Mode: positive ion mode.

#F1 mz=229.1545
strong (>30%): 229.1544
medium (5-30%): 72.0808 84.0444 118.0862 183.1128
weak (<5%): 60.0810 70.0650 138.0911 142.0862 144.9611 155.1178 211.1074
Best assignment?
C11H21N2O3+; most likely C11H20N2O3 as [M+H]+. No structure assigned. Class: Carboxylic acids and derivatives. Confidence 0.76. Elutes at 271 s.
Assigned peaks: 70.0650 = C4H8N+; 72.0808 = C4H10N+; 84.0444 = C4H6NO+; 118.0862 = C5H12NO2+; 142.0862 = C7H12NO2+ (C4H9NO lost); 155.1178 = C8H15N2O+ (C3H6O2 lost); 183.1128 = C9H15N2O2+ (C2H6O lost); 229.1544 = C11H21N2O3+ (precursor)

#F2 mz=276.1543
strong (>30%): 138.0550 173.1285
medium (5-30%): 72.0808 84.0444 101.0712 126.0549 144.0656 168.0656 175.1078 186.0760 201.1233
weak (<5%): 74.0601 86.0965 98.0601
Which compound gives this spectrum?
C11H22N3O5+; most likely C11H21N3O5 as [M+H]+. No structure assigned. Confidence 0.97. Elutes at 273 s.
Assigned peaks: 72.0808 = C4H10N+; 74.0601 = C3H8NO+; 84.0444 = C4H6NO+; 101.0712 = C4H9N2O+; 126.0549 = C6H8NO2+; 138.0550 = C7H8NO2+; 144.0656 = C6H10NO3+; 168.0656 = C8H10NO3+; 173.1285 = C8H17N2O2+; 175.1078 = C7H15N2O3+; 186.0760 = C8H12NO4+ (C3H10N2O lost); 201.1233 = C9H17N2O3+ (C2H5NO2 lost)

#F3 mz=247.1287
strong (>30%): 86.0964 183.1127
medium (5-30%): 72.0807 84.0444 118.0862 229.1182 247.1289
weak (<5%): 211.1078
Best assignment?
C10H19N2O5+; most likely C10H18N2O5 as [M+H]+. No structure assigned. Class: Carboxylic acids and derivatives. Confidence 1.00. Elutes at 275 s.
Assigned peaks: 72.0807 = C4H10N+; 84.0444 = C4H6NO+; 86.0964 = C5H12N+; 118.0862 = C5H12NO2+; 183.1127 = C9H15N2O2+ (CH2O2 + H2O lost); 229.1182 = C10H17N2O4+ (H2O lost); 247.1289 = C10H19N2O5+ (precursor)
Structure candidates for C10H18N2O5 [M+H]+, most likely first: Ile-Asp, CCC(C)C(N)C(=O)NC(CC(=O)O)C(=O)O 14%; Leu-Asp, CC(C)CC(N)C(=O)NC(CC(=O)O)C(=O)O 12%; Asp-Ile, CCC(C)C(NC(=O)C(N)CC(=O)O)C(=O)O 3%; other 71%

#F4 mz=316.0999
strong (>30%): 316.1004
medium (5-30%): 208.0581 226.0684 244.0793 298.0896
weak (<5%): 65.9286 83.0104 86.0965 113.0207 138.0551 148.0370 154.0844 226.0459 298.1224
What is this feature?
C11H19NO8, [M+Na]+: N-Acetylmuramic Acid or an isomer (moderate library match). CC(=O)NC1C(O)OC(CO)C(O)C1OC(C)C(=O)O. Compound class: Organooxygen compounds. Elutes at 276 s.
Assigned peaks: 83.0104 = C2H4NaO2+; 113.0207 = C3H6NaO3+; 138.0551 = C7H8NO2+; 148.0370 = C6H7NNaO2+; 208.0581 = C8H11NNaO4+; 226.0684 = C8H13NNaO5+ (C3H6O3 lost); 244.0793 = C8H15NNaO6+ (C3H4O2 lost); 298.0896 = C11H17NNaO7+ (H2O lost); 316.1004 = C11H19NNaO8+ (precursor)

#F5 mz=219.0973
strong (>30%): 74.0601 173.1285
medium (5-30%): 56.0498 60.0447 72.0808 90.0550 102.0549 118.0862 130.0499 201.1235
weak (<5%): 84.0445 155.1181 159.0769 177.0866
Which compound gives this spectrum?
C8H15N2O5+; most likely C8H14N2O5 as [M+H]+. No structure assigned. Class: Carboxylic acids and derivatives. Confidence 1.00. Elutes at 276 s.
Assigned peaks: 56.0498 = C3H6N+; 60.0447 = C2H6NO+; 72.0808 = C4H10N+; 74.0601 = C3H8NO+; 90.0550 = C3H8NO2+; 102.0549 = C4H8NO2+; 118.0862 = C5H12NO2+; 130.0499 = C5H8NO3+ (C3H7NO2 lost)

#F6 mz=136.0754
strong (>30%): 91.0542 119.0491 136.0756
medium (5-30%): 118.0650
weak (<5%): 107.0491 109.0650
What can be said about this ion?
The ion is C8H10NO+. Possibly formed in the source. Confidence 1.00. Elutes at 281 s.
Assigned peaks: 91.0542 = C7H7+ (CH3NO lost); 118.0650 = C8H8N+ (H2O lost); 119.0491 = C8H7O+ (NH3 lost); 136.0756 = C8H10NO+ (precursor)

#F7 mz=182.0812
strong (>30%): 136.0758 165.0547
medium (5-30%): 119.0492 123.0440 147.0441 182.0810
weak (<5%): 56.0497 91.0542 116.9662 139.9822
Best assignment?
Level 2: Tyrosine | C9H11NO3 | [M+H]+ | NC(Cc1ccc(O)cc1)C(=O)O Stereochemistry is not determined. Class: Organic acids and derivatives / Carboxylic acids and derivatives. Elutes at 289 s.
Assigned peaks: 91.0542 = C7H7+ (C2H5NO3 lost); 119.0492 = C8H7O+ (CH5NO2 lost); 123.0440 = C7H7O2+ (C2H5NO lost); 136.0758 = C8H10NO+ (CH2O2 lost); 147.0441 = C9H7O2+ (H2O + NH3 lost); 165.0547 = C9H9O3+ (NH3 lost); 182.0810 = C9H12NO3+ (precursor)

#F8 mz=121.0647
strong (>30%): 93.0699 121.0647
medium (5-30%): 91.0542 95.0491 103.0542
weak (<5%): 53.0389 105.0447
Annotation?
The ion is C8H9O+. Confidence 1.00. Elutes at 291 s.
Assigned peaks: 53.0389 = C4H5+ (C4H4O lost); 91.0542 = C7H7+ (CH2O lost); 93.0699 = C7H9+ (CO lost); 95.0491 = C6H7O+ (C2H2 lost); 103.0542 = C8H7+ (H2O lost); 121.0647 = C8H9O+ (precursor)

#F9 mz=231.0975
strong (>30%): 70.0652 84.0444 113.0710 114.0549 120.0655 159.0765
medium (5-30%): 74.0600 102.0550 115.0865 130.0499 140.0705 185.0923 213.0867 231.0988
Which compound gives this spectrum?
The ion is C9H15N2O5+. Class: Carboxylic acids and derivatives. Confidence 1.00. Elutes at 291 s.
Assigned peaks: 70.0652 = C4H8N+; 74.0600 = C3H8NO+; 84.0444 = C4H6NO+; 102.0550 = C4H8NO2+; 113.0710 = C5H9N2O+; 114.0549 = C5H8NO2+; 115.0865 = C5H11N2O+; 120.0655 = C4H10NO3+; 130.0499 = C5H8NO3+; 140.0705 = C7H10NO2+ (C2H5NO3 lost); 159.0765 = C6H11N2O3+ (C3H4O2 lost); 185.0923 = C8H13N2O3+ (CH2O2 lost); 213.0867 = C9H13N2O4+ (H2O lost); 231.0988 = C9H15N2O5+ (precursor)

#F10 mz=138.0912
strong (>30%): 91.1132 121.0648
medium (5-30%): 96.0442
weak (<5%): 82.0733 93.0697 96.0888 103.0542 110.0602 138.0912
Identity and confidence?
The ion is C8H12NO+. Confidence 0.99. Elutes at 294 s.
Assigned peaks: 96.0442 = C5H6NO+ (C3H6 lost); 121.0648 = C8H9O+ (NH3 lost); 138.0912 = C8H12NO+ (precursor)

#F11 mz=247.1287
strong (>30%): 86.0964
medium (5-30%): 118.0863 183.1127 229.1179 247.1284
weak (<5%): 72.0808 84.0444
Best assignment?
C10H19N2O5+; most likely C10H18N2O5 as [M+H]+. No structure assigned. Class: Carboxylic acids and derivatives. Confidence 0.99. Elutes at 301 s.
Assigned peaks: 86.0964 = C5H12N+; 118.0863 = C5H12NO2+; 183.1127 = C9H15N2O2+ (CH2O2 + H2O lost); 229.1179 = C10H17N2O4+ (H2O lost); 247.1284 = C10H19N2O5+ (precursor)
Structure candidates for C10H18N2O5 [M+H]+, most likely first: Ile-Asp, CCC(C)C(N)C(=O)NC(CC(=O)O)C(=O)O 14%; Leu-Asp, CC(C)CC(N)C(=O)NC(CC(=O)O)C(=O)O 12%; Asp-Ile, CCC(C)C(NC(=O)C(N)CC(=O)O)C(=O)O 3%; other 71%

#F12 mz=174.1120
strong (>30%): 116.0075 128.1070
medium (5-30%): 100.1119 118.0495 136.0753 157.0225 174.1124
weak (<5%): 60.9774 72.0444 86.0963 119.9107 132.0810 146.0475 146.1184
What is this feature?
The ion is C8H16NO3+. Class: Carboxylic acids and derivatives. Confidence 1.00. Elutes at 302 s.
Assigned peaks: 72.0444 = C3H6NO+; 86.0963 = C5H12N+ (C3H4O3 lost); 100.1119 = C6H14N+ (C2H2O3 lost); 118.0495 = C4H8NO3+ (C4H8 lost); 128.1070 = C7H14NO+ (CH2O2 lost); 174.1124 = C8H16NO3+ (precursor)
Structure candidates for C8H15NO3 [M+H]+, most likely first: CC(C)CC(NCC=O)C(=O)O (in silico) 14%; other 86%

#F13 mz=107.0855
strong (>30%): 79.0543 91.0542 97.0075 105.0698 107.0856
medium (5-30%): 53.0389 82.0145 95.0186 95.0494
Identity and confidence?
The ion is C8H11+. Confidence 1.00. Elutes at 307 s.
Assigned peaks: 53.0389 = C4H5+ (C4H6 lost); 79.0543 = C6H7+ (C2H4 lost); 91.0542 = C7H7+ (CH4 lost); 107.0856 = C8H11+ (precursor)
Structure candidates for C8H12O [M+H-H2O]+, most likely first: 2,5-dimethylcyclohexa-2,4-dien-1-ol, CC1=CC=C(C)C(O)C1 7%; 1,5-dimethylcyclohexa-2,4-dien-1-ol, CC1=CC=CC(C)(O)C1 6%; 1,4-dimethylcyclohexa-2,4-dien-1-ol, CC1=CCC(C)(O)C=C1 5%; other 82%

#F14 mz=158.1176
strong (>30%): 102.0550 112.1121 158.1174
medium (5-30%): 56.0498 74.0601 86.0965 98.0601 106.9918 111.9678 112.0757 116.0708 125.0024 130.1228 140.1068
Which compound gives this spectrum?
The ion is C8H16NO2+. Confidence 0.93. Elutes at 310 s.
Assigned peaks: 56.0498 = C3H6N+; 74.0601 = C3H8NO+ (C5H8O lost); 86.0965 = C5H12N+ (C3H4O2 lost); 98.0601 = C5H8NO+ (C3H8O lost); 102.0550 = C4H8NO2+ (C4H8 lost); 112.0757 = C6H10NO+ (C2H6O lost); 112.1121 = C7H14N+ (CH2O2 lost); 116.0708 = C5H10NO2+ (C3H6 lost); 130.1228 = C7H16NO+ (CO lost); 140.1068 = C8H14NO+ (H2O lost); 158.1174 = C8H16NO2+ (precursor)

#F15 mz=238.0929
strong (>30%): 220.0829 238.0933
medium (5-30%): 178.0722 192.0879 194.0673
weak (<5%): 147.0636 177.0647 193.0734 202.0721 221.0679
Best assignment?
Level 2: Biopterin | C9H11N5O3 | [M+H]+ | CC(O)C(O)c1cnc2[nH]c(N)nc(=O)c2n1. Belongs to Organoheterocyclic compounds / Pteridines and derivatives. Elutes at 312 s.
Assigned peaks: 178.0722 = C7H8N5O+ (C2H4O2 lost); 192.0879 = C8H10N5O+ (CH2O2 lost); 194.0673 = C7H8N5O2+ (C2H4O lost); 202.0721 = C9H8N5O+ (2 H2O lost); 220.0829 = C9H10N5O2+ (H2O lost); 238.0933 = C9H12N5O3+ (precursor)

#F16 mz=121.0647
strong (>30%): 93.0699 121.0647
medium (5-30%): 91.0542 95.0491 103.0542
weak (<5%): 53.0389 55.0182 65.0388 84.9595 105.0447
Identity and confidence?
The ion is C8H9O+. Class: Benzene and substituted derivatives. Confidence 1.00. Elutes at 325 s.
Assigned peaks: 53.0389 = C4H5+ (C4H4O lost); 91.0542 = C7H7+ (CH2O lost); 93.0699 = C7H9+ (CO lost); 95.0491 = C6H7O+ (C2H2 lost); 103.0542 = C8H7+ (H2O lost); 121.0647 = C8H9O+ (precursor)

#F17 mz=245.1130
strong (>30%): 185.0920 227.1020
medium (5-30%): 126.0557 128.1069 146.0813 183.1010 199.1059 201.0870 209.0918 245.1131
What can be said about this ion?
The ion is C10H17N2O5+. Class: Carboxylic acids and derivatives. Confidence 0.97. Elutes at 331 s.
Assigned peaks: 126.0557 = C6H8NO2+; 128.1069 = C7H14NO+; 146.0813 = C6H12NO3+ (C4H5NO2 lost); 185.0920 = C8H13N2O3+ (C2H4O2 lost); 201.0870 = C8H13N2O4+ (C2H4O lost); 209.0918 = C10H13N2O3+ (2 H2O lost); 227.1020 = C10H15N2O4+ (H2O lost); 245.1131 = C10H17N2O5+ (precursor)

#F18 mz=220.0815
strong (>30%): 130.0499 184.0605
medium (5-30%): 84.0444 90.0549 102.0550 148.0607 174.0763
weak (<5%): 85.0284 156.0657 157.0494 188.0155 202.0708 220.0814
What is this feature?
C8H14NO6+; most likely C8H13NO6 as [M+H]+. No structure assigned. Class: Carboxylic acids and derivatives. Confidence 1.00. Elutes at 338 s.
Assigned peaks: 84.0444 = C4H6NO+; 90.0549 = C3H8NO2+; 102.0550 = C4H8NO2+; 130.0499 = C5H8NO3+ (C3H6O3 lost); 148.0607 = C5H10NO4+ (C3H4O2 lost); 174.0763 = C7H12NO4+ (CH2O2 lost); 184.0605 = C8H10NO4+ (2 H2O lost); 220.0814 = C8H14NO6+ (precursor)
Structure candidates for C8H13NO6 [M+H]+, most likely first: N-lactoylglutamic acid, CC(O)C(=O)NC(CCC(=O)O)C(=O)O 49%; other 51%

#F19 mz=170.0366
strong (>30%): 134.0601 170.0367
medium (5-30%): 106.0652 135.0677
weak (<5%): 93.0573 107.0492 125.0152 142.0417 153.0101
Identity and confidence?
The ion is C8H9ClNO+. Possibly formed in the source. Confidence 1.00. Elutes at 343 s.
Assigned peaks: 106.0652 = C7H8N+ (CHClO lost); 134.0601 = C8H8NO+ (HCl lost); 170.0367 = C8H9ClNO+ (precursor)

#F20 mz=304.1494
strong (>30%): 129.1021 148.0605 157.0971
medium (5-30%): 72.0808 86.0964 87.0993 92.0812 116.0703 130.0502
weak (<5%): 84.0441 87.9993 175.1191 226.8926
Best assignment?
C12H22N3O6+; most likely C12H21N3O6 as [M+H]+. No structure assigned. Confidence 0.99. Elutes at 345 s.
Assigned peaks: 72.0808 = C4H10N+; 86.0964 = C5H12N+; 116.0703 = C5H10NO2+; 129.1021 = C6H13N2O+; 130.0502 = C5H8NO3+; 148.0605 = C5H10NO4+; 157.0971 = C7H13N2O2+
Structure candidates for C12H21N3O6 [M+H]+, most likely first: Gly-Val-Glu, CC(C)C(NC(=O)CN)C(=O)NC(CCC(=O)O)C(=O)O 49%; Val-Gly-Glu, CC(C)C(N)C(=O)NCC(=O)NC(CCC(=O)O)C(=O)O 5%; other 46%

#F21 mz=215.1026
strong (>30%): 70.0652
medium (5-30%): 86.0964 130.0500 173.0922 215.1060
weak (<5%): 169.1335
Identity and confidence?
C9H15N2O4+; most likely C9H14N2O4 as [M+H]+. No structure assigned. Class: Carboxylic acids and derivatives. Confidence 0.85. Elutes at 347 s.
Assigned peaks: 70.0652 = C4H8N+; 86.0964 = C5H12N+; 130.0500 = C5H8NO3+ (C4H7NO lost); 173.0922 = C7H13N2O3+ (C2H2O lost)

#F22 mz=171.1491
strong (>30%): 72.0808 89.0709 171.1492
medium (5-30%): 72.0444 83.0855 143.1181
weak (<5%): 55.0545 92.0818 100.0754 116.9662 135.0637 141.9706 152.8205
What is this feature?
C9H19N2O+; most likely C9H18N2O as [M+H]+. No structure assigned. Confidence 0.95. Elutes at 354 s.
Assigned peaks: 55.0545 = C4H7+; 72.0444 = C3H6NO+ (C6H13N lost); 72.0808 = C4H10N+ (C5H9NO lost); 83.0855 = C6H11+ (C3H8N2O lost); 89.0709 = C3H9N2O+ (C6H10 lost); 143.1181 = C7H15N2O+ (C2H4 lost); 171.1492 = C9H19N2O+ (precursor)
Structure candidates for C9H18N2O [M+H]+, most likely first: 3-Cyclohexyl-1,1-dimethylurea, CN(C)C(=O)NC1CCCCC1 17%; other 83%

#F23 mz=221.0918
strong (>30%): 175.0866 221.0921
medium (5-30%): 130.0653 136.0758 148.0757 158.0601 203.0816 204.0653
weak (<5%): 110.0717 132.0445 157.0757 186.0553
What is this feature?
The ion is C11H13N2O3+. Confidence 1.00. Elutes at 384 s.
Assigned peaks: 130.0653 = C9H8N+ (C2H5NO3 lost); 136.0758 = C8H10NO+ (C3H3NO2 lost); 148.0757 = C9H10NO+ (C2H3NO2 lost); 157.0757 = C10H9N2+ (CH2O2 + H2O lost); 158.0601 = C10H8NO+ (CH5NO2 lost); 175.0866 = C10H11N2O+ (CH2O2 lost); 203.0816 = C11H11N2O2+ (H2O lost); 204.0653 = C11H10NO3+ (NH3 lost); 221.0921 = C11H13N2O3+ (precursor)

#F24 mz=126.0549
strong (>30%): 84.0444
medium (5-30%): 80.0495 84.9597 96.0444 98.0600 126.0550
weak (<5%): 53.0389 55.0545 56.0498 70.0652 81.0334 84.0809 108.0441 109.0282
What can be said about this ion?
The ion is C6H8NO2+. Possibly formed in the source. Confidence 1.00. Elutes at 385 s.
Assigned peaks: 70.0652 = C4H8N+ (C2O2 lost); 80.0495 = C5H6N+ (CH2O2 lost); 81.0334 = C5H5O+ (CH3NO lost); 84.0444 = C4H6NO+ (C2H2O lost); 96.0444 = C5H6NO+ (CH2O lost); 98.0600 = C5H8NO+ (CO lost); 126.0550 = C6H8NO2+ (precursor)

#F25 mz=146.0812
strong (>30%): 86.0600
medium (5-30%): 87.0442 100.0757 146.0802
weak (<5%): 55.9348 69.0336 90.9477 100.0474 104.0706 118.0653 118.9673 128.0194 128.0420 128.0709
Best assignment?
C6H12NO3+; most likely C6H11NO3 as [M+H]+. No structure assigned. Confidence 0.96. Elutes at 387 s.
Assigned peaks: 86.0600 = C4H8NO+ (C2H4O2 lost); 87.0442 = C4H7O2+ (C2H5NO lost); 100.0757 = C5H10NO+ (CH2O2 lost); 146.0802 = C6H12NO3+ (precursor)
Structure candidates for C6H11NO3 [M+H]+, most likely first: 4-acetamidobutanoate, CC(=O)NCCCC(=O)O 49%; other 51%

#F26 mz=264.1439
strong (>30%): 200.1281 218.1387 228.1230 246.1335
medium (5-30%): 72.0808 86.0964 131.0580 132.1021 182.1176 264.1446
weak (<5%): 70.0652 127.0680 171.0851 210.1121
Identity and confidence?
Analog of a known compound (CC(C)CC(NC(C=O)C(O)C(O)C(O)CO)C(=O)O); mass difference -30.0106, -CH2O. That gives C11H21NO6 ([M+H]+). The formula is firmer than the structure. Elutes at 388 s.
Assigned peaks: 86.0964 = C5H12N+; 132.1021 = C6H14NO2+; 182.1176 = C10H16NO2+ (CH6O4 lost); 200.1281 = C10H18NO3+ (CH2O2 + H2O lost); 210.1121 = C11H16NO3+ (3 H2O lost); 218.1387 = C10H20NO4+ (CH2O2 lost); 228.1230 = C11H18NO4+ (2 H2O lost); 246.1335 = C11H20NO5+ (H2O lost); 264.1446 = C11H22NO6+ (precursor)

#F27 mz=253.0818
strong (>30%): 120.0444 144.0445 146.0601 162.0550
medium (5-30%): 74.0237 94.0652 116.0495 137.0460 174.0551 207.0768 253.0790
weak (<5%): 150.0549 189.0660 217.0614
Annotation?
C11H13N2O5+; most likely C11H12N2O5 as [M+H]+. No structure assigned. Confidence 0.97. Elutes at 388 s.
Assigned peaks: 74.0237 = C2H4NO2+; 94.0652 = C6H8N+; 116.0495 = C8H6N+; 120.0444 = C7H6NO+; 144.0445 = C9H6NO+; 146.0601 = C9H8NO+; 150.0549 = C8H8NO2+; 162.0550 = C9H8NO2+ (C2H5NO3 lost); 174.0551 = C10H8NO2+ (CH5NO3 lost); 189.0660 = C10H9N2O2+ (CH2O2 + H2O lost); 207.0768 = C10H11N2O3+ (CH2O2 lost); 217.0614 = C11H9N2O3+ (2 H2O lost); 253.0790 = C11H13N2O5+ (precursor)
Structure candidates for C11H12N2O5 [M+H]+, most likely first: NC(CC(=O)Nc1ccccc1C(=O)O)C(=O)O (in silico) 11%; 2-[(2-aminobenzoyl)amino]butanedioic acid, Nc1ccccc1C(=O)NC(CC(=O)O)C(=O)O 11%; 2-amino-4-[2-(carboxyamino)phenyl]-4-oxobutanoic acid, NC(CC(=O)c1ccccc1NC(=O)O)C(=O)O 4%; other 74%

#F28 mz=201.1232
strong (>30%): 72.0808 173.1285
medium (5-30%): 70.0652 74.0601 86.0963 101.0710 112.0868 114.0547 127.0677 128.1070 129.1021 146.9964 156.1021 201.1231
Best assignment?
The ion is C9H17N2O3+. Class: Carboxylic acids and derivatives. Possibly formed in the source. Confidence 0.99. Elutes at 389 s.
Assigned peaks: 70.0652 = C4H8N+; 72.0808 = C4H10N+; 74.0601 = C3H8NO+; 86.0963 = C5H12N+; 101.0710 = C4H9N2O+; 114.0547 = C5H8NO2+ (C4H9NO lost); 128.1070 = C7H14NO+ (C2H3NO2 lost); 129.1021 = C6H13N2O+ (C3H4O2 lost); 156.1021 = C8H14NO2+ (CH3NO lost); 173.1285 = C8H17N2O2+ (CO lost); 201.1231 = C9H17N2O3+ (precursor)

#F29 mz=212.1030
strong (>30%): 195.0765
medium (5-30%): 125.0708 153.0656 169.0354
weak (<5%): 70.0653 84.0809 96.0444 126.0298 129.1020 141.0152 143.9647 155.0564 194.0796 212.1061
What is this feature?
C9H14N3O3+; most likely C9H13N3O3 as [M+H]+. No structure assigned. Confidence 0.78. Elutes at 391 s.
Assigned peaks: 70.0653 = C4H8N+; 125.0708 = C6H9N2O+ (C3H5NO2 lost); 153.0656 = C7H9N2O2+ (C2H5NO lost); 195.0765 = C9H11N2O3+ (NH3 lost)

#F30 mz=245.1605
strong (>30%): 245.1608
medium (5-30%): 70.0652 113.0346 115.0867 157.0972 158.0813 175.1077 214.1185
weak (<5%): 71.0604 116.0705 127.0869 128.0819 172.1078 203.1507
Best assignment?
C10H21N4O3+; most likely C10H20N4O3 as [M+H]+. No structure assigned. Class: Carboxylic acids and derivatives. Confidence 0.96. Elutes at 391 s.
Assigned peaks: 70.0652 = C4H8N+; 71.0604 = C3H7N2+; 113.0346 = C4H5N2O2+; 115.0867 = C5H11N2O+; 116.0705 = C5H10NO2+; 127.0869 = C6H11N2O+; 128.0819 = C5H10N3O+; 157.0972 = C7H13N2O2+ (C3H8N2O lost); 158.0813 = C7H12NO3+ (C3H9N3 lost); 172.1078 = C7H14N3O2+ (C3H7NO lost); 175.1077 = C7H15N2O3+ (C3H6N2 lost); 203.1507 = C8H19N4O2+ (C2H2O lost); 214.1185 = C9H16N3O3+ (CH5N lost); 245.1608 = C10H21N4O3+ (precursor)
Structure candidates for C10H20N4O3 [M+H]+, most likely first: CN=C(NC)NCCCC(NC(C)=O)C(=O)O (in silico) 23%; other 77%

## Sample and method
Source: Homo sapiens
Preparation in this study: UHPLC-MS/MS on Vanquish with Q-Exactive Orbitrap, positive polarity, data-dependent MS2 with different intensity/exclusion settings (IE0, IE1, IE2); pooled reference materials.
Material: vaginal fluid
Method: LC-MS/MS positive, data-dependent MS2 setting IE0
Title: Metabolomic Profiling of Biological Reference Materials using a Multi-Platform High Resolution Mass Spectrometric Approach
